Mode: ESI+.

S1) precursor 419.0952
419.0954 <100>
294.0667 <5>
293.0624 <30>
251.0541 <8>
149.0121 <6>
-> C18H20NaO10+; most likely C18H20O10 as [M+Na]+. No structure assigned. RT 176 s.

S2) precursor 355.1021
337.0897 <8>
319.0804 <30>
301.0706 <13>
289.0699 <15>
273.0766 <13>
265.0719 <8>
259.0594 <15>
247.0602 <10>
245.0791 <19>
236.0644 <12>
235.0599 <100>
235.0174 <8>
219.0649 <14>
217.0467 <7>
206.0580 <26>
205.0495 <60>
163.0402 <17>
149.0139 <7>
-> Level 3: C16H18O9 | [M+H]+ | Isobiflorin or isomer | Cc1cc(=O)c2c(O)cc(O)c(C3OC(CO)C(O)C(O)C3O)c2o1. (Organic oxygen compounds > Organooxygen compounds). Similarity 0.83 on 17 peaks. RT 117 s.

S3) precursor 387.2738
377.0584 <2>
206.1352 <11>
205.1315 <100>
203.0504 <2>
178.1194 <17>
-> The ion is C20H36N4NaO2+. RT 249 s.

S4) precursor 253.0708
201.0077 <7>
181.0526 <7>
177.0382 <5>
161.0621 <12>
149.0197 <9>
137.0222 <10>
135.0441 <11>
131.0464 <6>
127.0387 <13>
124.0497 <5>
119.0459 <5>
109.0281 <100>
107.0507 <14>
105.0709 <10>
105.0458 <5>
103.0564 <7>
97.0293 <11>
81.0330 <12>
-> The ion is C12H13O6+. Another ion of the same compound would help confirm this. RT 30 s.

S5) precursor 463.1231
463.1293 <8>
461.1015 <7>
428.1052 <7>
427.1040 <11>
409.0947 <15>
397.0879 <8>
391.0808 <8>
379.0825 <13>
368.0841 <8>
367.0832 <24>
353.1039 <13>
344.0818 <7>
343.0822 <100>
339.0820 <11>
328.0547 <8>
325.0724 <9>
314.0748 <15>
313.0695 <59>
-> The ion is C22H23O11+. Likely class: Flavonoids. RT 235 s.

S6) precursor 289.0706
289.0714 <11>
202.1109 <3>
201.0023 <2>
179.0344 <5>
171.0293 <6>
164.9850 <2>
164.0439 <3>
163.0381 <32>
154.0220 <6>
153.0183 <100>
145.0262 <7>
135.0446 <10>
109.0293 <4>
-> [M+H]+, C15H12O6, O=C1CC(c2ccc(O)c(O)c2)Oc2cc(O)cc(O)c21, Eriodictyol [level 2] The spectrum does not separate it from 3-(3,4-Dihydroxyphenyl)-1-(2,4,6-trihydroxyphenyl)prop-2-en-1-one (O=C(C=Cc1ccc(O)c(O)c1)c1c(O)cc(O)cc1O). Compound class: Phenylpropanoids and polyketides > Flavonoids. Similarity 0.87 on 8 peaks. RT 227 s.

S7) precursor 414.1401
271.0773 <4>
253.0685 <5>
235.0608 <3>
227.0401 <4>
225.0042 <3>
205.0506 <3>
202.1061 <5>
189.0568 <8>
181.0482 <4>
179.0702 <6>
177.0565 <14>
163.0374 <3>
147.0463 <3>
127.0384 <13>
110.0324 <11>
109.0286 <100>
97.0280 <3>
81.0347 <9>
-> C18H24NO10+; most likely C18H20O10 as [M+NH4]+. No structure assigned. RT 209 s.

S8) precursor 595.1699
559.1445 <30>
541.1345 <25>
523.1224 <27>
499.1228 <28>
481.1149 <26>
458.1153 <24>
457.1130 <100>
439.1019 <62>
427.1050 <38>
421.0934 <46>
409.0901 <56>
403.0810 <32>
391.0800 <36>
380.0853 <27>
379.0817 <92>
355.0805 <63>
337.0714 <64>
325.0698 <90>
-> Vicenin 2, C27H30O15, [M+H]+, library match (level 2). SMILES O=c1cc(-c2ccc(O)cc2)oc2c(C3OC(CO)C(O)C(O)C3O)c(O)c(C3OC(CO)C(O)C(O)C3O)c(O)c12 Could also be 5,7-dihydroxy-3-(4-hydroxyphenyl)-6,8-bis[3,4,5-trihydroxy-6-(hydroxymethyl)oxan-2-yl]chromen-4-one (O=c1c(-c2ccc(O)cc2)coc2c(C3OC(CO)C(O)C(O)C3O)c(O)c(C3OC(CO)C(O)C(O)C3O)c(O)c12). (Phenylpropanoids and polyketides > Flavonoids). RT 200 s.

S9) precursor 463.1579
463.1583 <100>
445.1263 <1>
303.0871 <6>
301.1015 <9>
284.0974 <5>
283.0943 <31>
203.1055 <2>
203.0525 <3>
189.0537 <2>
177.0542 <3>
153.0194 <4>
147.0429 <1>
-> C21H28NaO10+; most likely C21H28O10 as [M+Na]+. No structure assigned. RT 245 s.

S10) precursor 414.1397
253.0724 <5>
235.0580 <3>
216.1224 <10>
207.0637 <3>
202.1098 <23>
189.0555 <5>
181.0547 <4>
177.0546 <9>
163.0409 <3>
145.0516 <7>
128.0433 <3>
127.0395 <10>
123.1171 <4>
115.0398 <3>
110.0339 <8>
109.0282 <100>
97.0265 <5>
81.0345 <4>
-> C18H24NO10+; most likely C18H20O10 as [M+NH4]+. No structure assigned. RT 208 s.

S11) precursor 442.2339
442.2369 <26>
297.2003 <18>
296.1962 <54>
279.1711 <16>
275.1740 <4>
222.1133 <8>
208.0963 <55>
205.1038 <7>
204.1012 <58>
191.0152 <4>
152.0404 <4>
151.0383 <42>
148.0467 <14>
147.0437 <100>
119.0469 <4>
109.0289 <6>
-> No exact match. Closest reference: Coumaroyl,Caffeoyl-spermidine, O=C(C=Cc1ccc(O)c(O)c1)NCCCCNCCCNC(=O)C=Cc1ccc(O)cc1 ([M+H]+ 454.2336), shifted by -12.0000 (-C). That gives C24H31N3O5 ([M+H]+). The scaffold is a hypothesis. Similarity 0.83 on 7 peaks. RT 217 s.

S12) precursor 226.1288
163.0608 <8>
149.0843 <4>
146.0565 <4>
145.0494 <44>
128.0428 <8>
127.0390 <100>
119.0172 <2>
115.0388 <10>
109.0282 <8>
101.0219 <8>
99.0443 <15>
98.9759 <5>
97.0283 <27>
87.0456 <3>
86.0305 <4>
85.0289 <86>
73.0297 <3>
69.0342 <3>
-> C8H20NO6+; most likely C8H16O6 as [M+NH4]+. No structure assigned. Likely class: Organooxygen compounds. RT 24 s.
Structure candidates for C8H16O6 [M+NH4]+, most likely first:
- Eleutheroside C, CCOC1OC(CO)C(O)C(O)C1O (45%)
- Ethyl beta-d-galactofuranoside, CCOC1OC(C(O)CO)C(O)C1O (13%)
- not listed (42%)

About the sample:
Source given for the study: food metagenome
MS platform: maXis
Preparation in this study: Standard global foodomics ethanol extraction; C18 reversed-phase UHPLC; Bruker maXis Impact QTOF, positive polarity LC-MS/MS.
Sample metadata: method: C18 RP-UHPLC, positive mode, Bruker maXis Impact; material: Spiced Jaegermeister 35.5% ABV; extract: ethanol extraction; beverage category: grain/grass
Data set: GFOP beverage
